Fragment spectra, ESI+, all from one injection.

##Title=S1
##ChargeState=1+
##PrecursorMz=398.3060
55.055 / 19.25 (C4H7+)
67.054 / 12.29 (C5H7+)
70.065 / 32.30 (C4H8N+)
72.081 / 100.00 (C4H10N+)
79.054 / 21.98 (C6H7+)
81.070 / 12.36 (C6H9+)
91.054 / 24.29 (C7H7+)
93.070 / 12.31 (C7H9+)
98.060 / 42.38 (C5H8NO+)
105.070 / 18.32 (C8H9+)
117.070 / 12.30 (C9H9+)
119.086 / 12.65 (C9H11+)
131.086 / 12.35 (C10H11+)
398.307 / 34.40 (precursor)
//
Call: Precursor ion composition C26H40NO2+; no structure assigned. RT 444 s.

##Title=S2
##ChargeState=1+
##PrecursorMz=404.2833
56.050 / 2.15
73.011 / 2.37
88.022 / 8.24 (C3H6NS+)
88.039 / 12.96 (C3H6NO2+)
93.070 / 2.23
102.055 / 10.82 (C4H8NO2+)
105.070 / 11.11 (C8H9+)
121.065 / 5.28 (C8H9O+)
134.027 / 100.00 (C4H8NO2S+)
//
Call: C21H42NO4S+ fits the precursor and fragments; [M+H]+ of C21H41NO4S. Structure not assigned. RT 437 s.

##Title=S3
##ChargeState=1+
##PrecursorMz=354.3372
55.055 / 18.76 (C4H7+)
57.070 / 52.83 (C4H9+)
67.054 / 15.99 (C5H7+)
69.070 / 18.35 (C5H9+)
74.096 / 100.00 (C4H12N+)
79.054 / 8.07 (C6H7+)
81.070 / 16.19 (C6H9+)
83.085 / 13.48 (C6H11+)
91.054 / 8.08 (C7H7+)
93.070 / 6.92 (C7H9+)
95.086 / 12.03 (C7H11+)
109.101 / 10.14 (C8H13+)
336.327 / 28.08 (C22H42NO+)
354.336 / 87.30 (precursor)
//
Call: C22H44NO2+; most likely C22H43NO2 as [M+H]+. No structure assigned. RT 454 s.

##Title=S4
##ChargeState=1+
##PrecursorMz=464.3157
67.054 / 8.36 (C5H7+)
79.054 / 11.89 (C6H7+)
81.070 / 12.61 (C6H9+)
91.054 / 16.92 (C7H7+)
93.070 / 19.20 (C7H9+)
95.086 / 6.71 (C7H11+)
105.070 / 14.37 (C8H9+)
119.085 / 7.59 (C9H11+)
121.065 / 100.00 (C8H9O+)
131.086 / 10.28 (C10H11+)
133.101 / 6.63 (C10H13+)
138.092 / 9.89 (C8H12NO+)
145.101 / 6.44 (C11H13+)
149.097 / 13.50 (C10H13O+)
//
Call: The ion is C30H42NO3+. RT 420 s.

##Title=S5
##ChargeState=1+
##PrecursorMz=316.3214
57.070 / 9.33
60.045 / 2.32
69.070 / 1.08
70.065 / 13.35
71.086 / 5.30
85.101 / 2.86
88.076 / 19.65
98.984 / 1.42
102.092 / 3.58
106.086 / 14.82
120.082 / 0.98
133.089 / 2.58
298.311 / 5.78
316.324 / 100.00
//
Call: Not annotated. RT 419 s.

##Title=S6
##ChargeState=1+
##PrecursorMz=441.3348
57.070 / 6.84 (C4H9+)
67.054 / 6.29 (C5H7+)
79.054 / 6.06 (C6H7+)
81.070 / 8.28 (C6H9+)
93.070 / 8.44 (C7H9+)
95.085 / 10.35 (C7H11+)
105.070 / 7.57 (C8H9+)
107.086 / 6.10 (C8H11+)
109.101 / 6.52 (C8H13+)
121.101 / 10.66 (C9H13+)
149.096 / 100.00 (C10H13O+)
151.076 / 6.76 (C9H11O2+)
299.259 / 7.29 (C18H35O3+)
300.261 / 18.59
//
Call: The ion is C29H45O3+. RT 441 s.
Structure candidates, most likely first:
  13'-hydroxy-alpha-tocotrienol, CC(=CCCC(C)=CCCC(C)=CCCC1(C)CCc2c(C)c(O)c(C)c(C)c2O1)CO as [M+H]+ 10%
  CC(C)C1=C2C3CCC4C(C)(CCC5C(C)(C)C(O)CCC54C)C3CCC2(C=O)CC1=O as [M+H]+ 6%
  CC(=CCCC(C)=CCCC(C)=CCCC(C)(O)CCc1c(C)c(O)c(C)c(C)c1O)CO as [M+H-H2O]+ 4%
  CC1C(=O)CCC2C3(C)CCC4CC5CC(C)(C)CCC5(C)CC4(C)C3C(=O)CC12C=O as [M+H]+ 3%
  other 77%

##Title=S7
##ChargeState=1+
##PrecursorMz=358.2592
55.055 / 7.75 (C4H7+)
67.054 / 9.85 (C5H7+)
69.070 / 11.15 (C5H9+)
81.070 / 29.49 (C6H9+)
93.070 / 9.50 (C7H9+)
95.086 / 15.16 (C7H11+)
109.065 / 8.17 (C7H9O+)
111.044 / 14.36 (C6H7O2+)
135.117 / 10.11 (C10H15+)
137.060 / 86.91 (C8H9O2+)
231.174 / 8.60 (C16H23O+)
277.180 / 100.00 (C17H25O3+)
294.279 / 7.45
295.190 / 8.19 (C17H27O4+)
//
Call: C19H36NO5+; most likely C19H32O5 as [M+NH4]+. No structure assigned. RT 450 s.
Structure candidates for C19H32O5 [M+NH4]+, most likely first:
  COC(=O)CCCCCCCCCCC1(OC)OC(=O)C(C)=C1C 38%
  other 62%

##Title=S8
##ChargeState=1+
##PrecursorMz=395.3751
55.055 / 6.45 (C4H7+)
67.054 / 3.67 (C5H7+)
69.070 / 7.62 (C5H9+)
72.081 / 31.30 (C4H10N+)
81.070 / 4.57 (C6H9+)
83.086 / 5.98 (C6H11+)
95.086 / 5.01 (C7H11+)
97.076 / 7.81 (C5H9N2+)
114.103 / 26.49 (C5H12N3+)
115.087 / 3.10 (C5H11N2O+)
335.342 / 9.29 (C22H43N2+)
336.326 / 22.18 (C22H42NO+)
378.347 / 7.87 (C23H44N3O+)
395.374 / 100.00 (precursor)
//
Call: C23H47N4O+; most likely C23H46N4O as [M+H]+. No structure assigned. Likely class: Fatty Acyls. RT 414 s.

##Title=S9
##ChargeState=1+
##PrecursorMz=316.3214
57.070 / 11.11 (C4H9+)
60.045 / 8.53 (C2H6NO+)
67.054 / 1.70
69.070 / 1.60 (C5H9+)
70.065 / 11.66 (C4H8N+)
71.086 / 5.44 (C5H11+)
81.070 / 2.46
85.101 / 1.87 (C6H13+)
88.076 / 17.26 (C4H10NO+)
95.086 / 2.10
102.091 / 2.62 (C5H12NO+)
106.086 / 15.34 (C4H12NO2+)
298.310 / 11.19 (C19H40NO+)
316.321 / 100.00 (precursor)
//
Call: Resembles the [M+H]+ spectrum of Lauryldiethanolamine (CCCCCCCCCCCCN(CCO)CCO, m/z 274.2741); the precursor differs by +C3H6. Likely C19H41NO2, observed as [M+H]+. Suggests C3H6 more (longer chain). Treat the relationship as a lead only. RT 407 s.

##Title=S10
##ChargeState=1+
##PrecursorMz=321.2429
55.055 / 8.29 (C4H7+)
67.054 / 6.20 (C5H7+)
69.070 / 9.05 (C5H9+)
81.070 / 10.28 (C6H9+)
95.085 / 11.83 (C7H11+)
107.086 / 6.54 (C8H11+)
109.065 / 8.78 (C7H9O+)
109.101 / 6.70 (C8H13+)
121.101 / 5.96 (C9H13+)
123.081 / 10.97 (C8H11O+)
135.080 / 9.16 (C9H11O+)
151.112 / 27.39 (C10H15O+)
179.143 / 11.45 (C12H19O+)
321.242 / 100.00 (precursor)
//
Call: The ion is C20H33O3+. RT 437 s.

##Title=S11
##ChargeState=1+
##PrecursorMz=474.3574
81.070 / 22.75 (C6H9+)
95.086 / 22.31 (C7H11+)
104.107 / 75.88
107.086 / 20.31 (C8H11+)
109.101 / 21.57 (C8H13+)
119.086 / 26.90 (C9H11+)
121.101 / 20.56 (C9H13+)
133.101 / 20.90 (C10H13+)
145.101 / 19.43 (C11H13+)
149.096 / 48.07 (C10H13O+)
393.315 / 34.42 (C28H41O+)
411.326 / 35.72 (C28H43O2+)
439.321 / 23.24 (C29H43O3+)
457.331 / 100.00 (C29H45O4+)
//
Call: The ion is C29H48NO4+. RT 429 s.

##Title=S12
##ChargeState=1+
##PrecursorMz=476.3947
52.933 / 2.07
60.081 / 8.81
73.028 / 6.56 (C3H5O2+)
86.097 / 4.68
104.107 / 100.00
132.102 / 11.59
149.096 / 3.06
165.092 / 2.22
476.396 / 59.67 (precursor)
//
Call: Formula only (level 4): ion C26H54NO6+; adduct uncertain. RT 433 s.

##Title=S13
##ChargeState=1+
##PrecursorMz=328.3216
55.055 / 10.65 (C4H7+)
56.050 / 13.62 (C3H6N+)
57.070 / 9.05 (C4H9+)
67.055 / 10.31 (C5H7+)
69.070 / 7.66 (C5H9+)
79.054 / 7.17 (C6H7+)
81.070 / 10.08 (C6H9+)
82.065 / 5.13 (C5H8N+)
83.086 / 7.75 (C6H11+)
93.070 / 4.64 (C7H9+)
95.085 / 10.06 (C7H11+)
280.300 / 12.23 (C19H38N+)
292.299 / 9.84 (C20H38N+)
310.311 / 100.00 (C20H40NO+)
//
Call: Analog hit: SPB 17:1;O2 | [M+H]+ | delta +42.0470 | +C3H6. Ion C20H42NO2+, neutral C20H41NO2. Suggests C3H6 more (longer chain). The formula is firmer than the structure. RT 416 s.

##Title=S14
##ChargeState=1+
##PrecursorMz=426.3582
55.054 / 4.58 (C4H7+)
60.081 / 10.25 (C3H10N+)
69.070 / 4.14 (C5H9+)
81.070 / 5.66 (C6H9+)
85.028 / 100.00 (C4H5O2+)
93.070 / 4.50 (C7H9+)
95.086 / 6.74 (C7H11+)
105.070 / 4.10 (C8H9+)
107.086 / 5.30 (C8H11+)
159.117 / 4.06 (C12H15+)
285.242 / 9.59 (C17H33O3+)
355.263 / 35.38
373.273 / 21.44
426.358 / 52.69 (precursor)
//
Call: acylcarnitine; CAR 18:1; C25H47NO4; [M+H]+. The chain is known only by its carbons and double bonds. RT 425 s.

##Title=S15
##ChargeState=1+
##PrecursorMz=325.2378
55.055 / 19.54 (C4H7+)
67.054 / 14.86 (C5H7+)
69.070 / 20.13 (C5H9+)
71.086 / 21.58 (C5H11+)
81.070 / 24.52 (C6H9+)
93.070 / 18.92 (C7H9+)
95.086 / 24.99 (C7H11+)
99.081 / 17.50 (C6H11O+)
107.086 / 13.38 (C8H11+)
109.065 / 21.48 (C7H9O+)
165.127 / 39.33 (C11H17O+)
261.222 / 21.01 (C18H29O+)
289.216 / 42.11 (C19H29O2+)
307.227 / 100.00 (C19H31O3+)
//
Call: C19H33O4+; most likely C19H32O4 as [M+H]+. No structure assigned. RT 418 s.

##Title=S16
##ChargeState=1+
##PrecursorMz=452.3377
67.054 / 8.58 (C5H7+)
69.070 / 8.34 (C5H9+)
81.070 / 17.98 (C6H9+)
93.070 / 13.16 (C7H9+)
95.085 / 20.21 (C7H11+)
105.070 / 8.73 (C8H9+)
107.085 / 12.34 (C8H11+)
109.101 / 13.62 (C8H13+)
121.101 / 8.25 (C9H13+)
133.101 / 8.75 (C10H13+)
135.117 / 11.32 (C10H15+)
147.117 / 7.57 (C11H15+)
339.269 / 8.52 (C24H35O+)
357.279 / 100.00 (C24H37O2+)
//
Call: The ion is C26H46NO5+. RT 445 s.

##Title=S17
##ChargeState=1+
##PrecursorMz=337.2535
81.070 / 11.22 (C6H9+)
93.070 / 14.20 (C7H9+)
95.086 / 13.38 (C7H11+)
105.070 / 9.09 (C8H9+)
107.086 / 11.80 (C8H11+)
119.086 / 10.35 (C9H11+)
121.101 / 10.10 (C9H13+)
131.085 / 9.66 (C10H11+)
157.101 / 11.65 (C12H13+)
159.116 / 11.13 (C12H15+)
213.164 / 11.94 (C16H21+)
267.210 / 9.72 (C20H27+)
319.242 / 18.51 (C24H31+)
337.253 / 100.00 (precursor)
//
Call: The ion is C24H33O+. May be an in-source fragment. RT 405 s.

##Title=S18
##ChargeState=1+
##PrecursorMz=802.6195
81.070 / 14.33 (C6H9+)
93.070 / 8.82 (C7H9+)
95.086 / 11.38 (C7H11+)
107.086 / 10.13 (C8H11+)
109.101 / 7.77 (C8H13+)
119.086 / 7.71 (C9H11+)
121.102 / 8.30 (C9H13+)
135.117 / 7.56 (C10H15+)
147.117 / 7.11 (C11H15+)
161.132 / 9.22 (C12H17+)
339.268 / 10.31 (C24H35O+)
357.279 / 100.00 (C24H37O2+)
375.290 / 12.95 (C24H39O3+)
410.327 / 10.58 (C24H44NO4+)
//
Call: The ion is C48H84NO8+. Another ion of the same compound would help confirm this. RT 408 s.

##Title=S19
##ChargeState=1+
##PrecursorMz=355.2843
55.055 / 44.12 (C4H7+)
57.034 / 40.33 (C3H5O+)
57.070 / 43.68 (C4H9+)
67.054 / 49.24 (C5H7+)
69.070 / 76.81 (C5H9+)
71.049 / 29.08 (C4H7O+)
81.070 / 77.29 (C6H9+)
83.086 / 65.19 (C6H11+)
85.101 / 45.36 (C6H13+)
95.086 / 87.79 (C7H11+)
97.101 / 57.96 (C7H13+)
109.101 / 40.36 (C8H13+)
299.258 / 45.43
355.289 / 100.00
//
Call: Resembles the [M+H-H2O]+ spectrum of MG 18:1 (m/z 339.2894); the precursor differs by +O. Ion formula C21H39O4+. Probably an extra oxygen (hydroxylated or oxidized form); the site is not known. The formula is firmer than the structure. RT 445 s.

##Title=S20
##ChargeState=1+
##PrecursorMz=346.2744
62.060 / 100.00 (C2H8NO+)
67.054 / 35.74 (C5H7+)
79.054 / 18.98 (C6H7+)
81.070 / 35.06 (C6H9+)
91.054 / 24.76 (C7H7+)
93.070 / 25.63 (C7H9+)
95.086 / 29.57 (C7H11+)
105.070 / 19.64 (C8H9+)
109.101 / 17.16 (C8H13+)
119.086 / 18.09 (C9H11+)
121.101 / 15.03 (C9H13+)
131.086 / 15.60 (C10H11+)
145.101 / 12.57 (C11H13+)
346.273 / 15.01 (precursor)
//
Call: Fragments are those of a N-acylethanolamine. Mass fits NAE 20:5, C22H35NO2, as [M+H]+. RT 451 s.

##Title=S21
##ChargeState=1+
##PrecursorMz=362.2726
57.070 / 9.55 (C4H9+)
60.045 / 60.64 (C2H6NO+)
70.065 / 11.18 (C4H8N+)
71.049 / 6.56 (C4H7O+)
71.086 / 5.44 (C5H11+)
85.101 / 3.69
88.076 / 5.91 (C4H10NO+)
95.086 / 2.92
135.048 / 5.03 (C5H11O2S+)
152.074 / 17.35 (C5H14NO2S+)
280.264 / 20.65 (C18H34NO+)
298.274 / 100.00 (C18H36NO2+)
344.262 / 19.13 (C19H38NO2S+)
362.271 / 9.96 (precursor)
//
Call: C19H40NO3S+; most likely C19H39NO3S as [M+H]+. No structure assigned. RT 423 s.
Structure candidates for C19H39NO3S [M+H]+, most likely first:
  CCCCCCCCCCCCCC(=O)NC(CO)CCS(C)=O (in silico) 19%
  other 81%

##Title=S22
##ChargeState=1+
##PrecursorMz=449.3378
56.050 / 2.56
95.086 / 2.08
107.049 / 100.00 (C7H7O+)
133.065 / 8.57 (C9H9O+)
137.060 / 3.45
151.076 / 3.56
168.102 / 43.53 (C9H14NO2+)
178.085 / 6.77 (C10H12NO2+)
221.129 / 2.52
431.327 / 24.60 (C26H43N2O3+)
//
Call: C26H45N2O4+; most likely C26H44N2O4 as [M+H]+. No structure assigned. RT 447 s.
Structure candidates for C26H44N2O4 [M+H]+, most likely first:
  CCCCCCCCCCCCCC(=O)NC(C)C(=O)NC(CO)Cc1ccc(O)cc1 (in silico) 20%
  other 80%

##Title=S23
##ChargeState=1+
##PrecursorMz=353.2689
55.055 / 39.92 (C4H7+)
67.054 / 71.53 (C5H7+)
71.086 / 69.82 (C5H11+)
79.054 / 41.36 (C6H7+)
81.070 / 93.55 (C6H9+)
93.070 / 54.93 (C7H9+)
95.086 / 89.21 (C7H11+)
99.081 / 57.81 (C6H11O+)
107.086 / 35.57 (C8H11+)
109.101 / 30.20 (C8H13+)
147.117 / 35.03 (C11H15+)
261.222 / 53.52 (C18H29O+)
279.231 / 32.57 (C18H31O2+)
353.269 / 100.00 (precursor)
//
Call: The ion is C21H37O4+. RT 438 s.

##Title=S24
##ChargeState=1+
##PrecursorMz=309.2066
55.018 / 4.96 (C3H3O+)
69.070 / 5.03 (C5H9+)
79.054 / 5.81 (C6H7+)
81.070 / 31.62 (C6H9+)
95.086 / 6.07 (C7H11+)
107.086 / 5.00 (C8H11+)
109.065 / 10.27 (C7H9O+)
111.044 / 12.39 (C6H7O2+)
137.060 / 100.00 (C8H9O2+)
147.117 / 5.30 (C11H15+)
231.175 / 6.32 (C16H23O+)
249.185 / 9.69 (C16H25O2+)
277.180 / 59.13 (C17H25O3+)
295.190 / 5.52 (C17H27O4+)
//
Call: The ion is C18H29O4+. RT 449 s.

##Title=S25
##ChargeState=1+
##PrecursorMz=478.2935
55.055 / 13.39 (C4H7+)
62.060 / 34.23 (C2H8NO+)
67.054 / 27.88 (C5H7+)
69.070 / 18.43 (C5H9+)
81.070 / 30.15 (C6H9+)
93.070 / 10.35 (C7H9+)
95.086 / 23.73 (C7H11+)
104.107 / 39.75
105.111 / 9.87
109.101 / 10.82 (C8H13+)
149.096 / 10.13 (C10H13O+)
151.075 / 15.22 (C9H11O2+)
306.280 / 19.45 (C20H36NO+)
337.274 / 100.00 (C21H37O3+)
//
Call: Lipid: LPE 18:2 (C23H44NO7P, [M+H]+). RT 434 s.

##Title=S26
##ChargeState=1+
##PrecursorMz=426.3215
81.070 / 17.46 (C6H9+)
85.028 / 53.56 (C4H5O2+)
93.070 / 14.20 (C7H9+)
95.086 / 15.50 (C7H11+)
105.070 / 11.44 (C8H9+)
107.086 / 14.04 (C8H11+)
133.101 / 10.71 (C10H13+)
145.101 / 13.38 (C11H13+)
147.117 / 9.83 (C11H15+)
149.097 / 14.21 (C10H13O+)
159.117 / 10.30 (C12H15+)
285.243 / 25.54 (C17H33O3+)
355.263 / 100.00 (C24H35O2+)
373.273 / 63.38 (C24H37O3+)
//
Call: Lipid: CAR 17:2;O (C24H43NO5, [M+H]+). RT 431 s.

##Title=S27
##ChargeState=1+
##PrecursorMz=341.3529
57.070 / 11.24 (C4H9+)
67.054 / 2.89
69.070 / 7.77 (C5H9+)
71.086 / 8.74 (C5H11+)
81.070 / 3.28
83.086 / 2.43
85.101 / 3.49
86.096 / 100.00 (C5H12N+)
95.086 / 5.75 (C7H11+)
103.123 / 4.27 (C5H15N2+)
282.279 / 8.86 (C18H36NO+)
300.291 / 3.44
324.327 / 10.59 (C21H42NO+)
341.353 / 80.18 (precursor)
//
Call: C21H45N2O+; most likely C21H44N2O as [M+H]+. No structure assigned. Likely class: Fatty Acyls. RT 407 s.
Structure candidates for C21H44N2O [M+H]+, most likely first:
  N-(5-aminopentyl)hexadecanamide, CCCCCCCCCCCCCCCC(=O)NCCCCCN (in silico) 11%
  other 89%

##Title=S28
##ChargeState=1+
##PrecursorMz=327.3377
55.054 / 6.27 (C4H7+)
57.070 / 19.73 (C4H9+)
67.054 / 5.47 (C5H7+)
69.070 / 9.42 (C5H9+)
71.086 / 12.07 (C5H11+)
72.081 / 92.92 (C4H10N+)
81.070 / 12.38 (C6H9+)
83.085 / 6.04 (C6H11+)
85.101 / 6.28 (C6H13+)
95.086 / 10.45 (C7H11+)
109.101 / 8.63 (C8H13+)
137.060 / 5.50
310.311 / 59.57 (C20H40NO+)
327.337 / 100.00 (precursor)
//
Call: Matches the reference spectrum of palmitoylputrescine. Formula C20H42N2O, ion [M+H]+, structure C(CCCCCCCC)CCCCCCC(=O)NCCCCN. Branching and double-bond position are not determined by this spectrum. RT 404 s.

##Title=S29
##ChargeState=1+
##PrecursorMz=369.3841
57.070 / 14.33 (C4H9+)
67.054 / 5.69 (C5H7+)
69.070 / 11.66 (C5H9+)
71.086 / 9.96 (C5H11+)
72.081 / 5.84 (C4H10N+)
81.070 / 6.41 (C6H9+)
85.101 / 4.29 (C6H13+)
86.096 / 100.00 (C5H12N+)
95.085 / 5.89 (C7H11+)
114.103 / 4.89
310.311 / 5.44
324.326 / 10.67
352.360 / 6.18
369.387 / 77.98 (precursor)
//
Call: Level 3: related to the [M+H]+ ion of putrescine-C18:0, CCCCCCCCCCCCCCCCCC(=O)NCCCCN, with +CH2 (+14.0157 Da). Likely C23H48N2O, observed as [M+H]+. Suggests one more CH2 (methylated form or homolog). Treat the relationship as a lead only. RT 429 s.

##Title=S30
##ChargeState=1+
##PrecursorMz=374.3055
67.054 / 35.18 (C5H7+)
72.044 / 100.00 (C3H6NO+)
72.081 / 23.36 (C4H10N+)
79.054 / 45.51 (C6H7+)
81.070 / 37.79 (C6H9+)
91.054 / 46.07 (C7H7+)
93.070 / 37.84 (C7H9+)
95.086 / 35.35 (C7H11+)
105.070 / 42.07 (C8H9+)
107.086 / 24.66 (C8H11+)
119.086 / 21.94 (C9H11+)
131.086 / 21.86 (C10H11+)
149.096 / 27.51 (C10H13O+)
151.076 / 22.47 (C9H11O2+)
//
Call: Ion formula probably C24H40NO2+. RT 442 s.

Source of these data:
Organism or sample type: Mus musculus
Acquired on: Q Exactive
Strain: C57BL/6J
Method: Q Exactive
Material: feces
Study: Hyperglycemic Gut Antibiotic Resilience
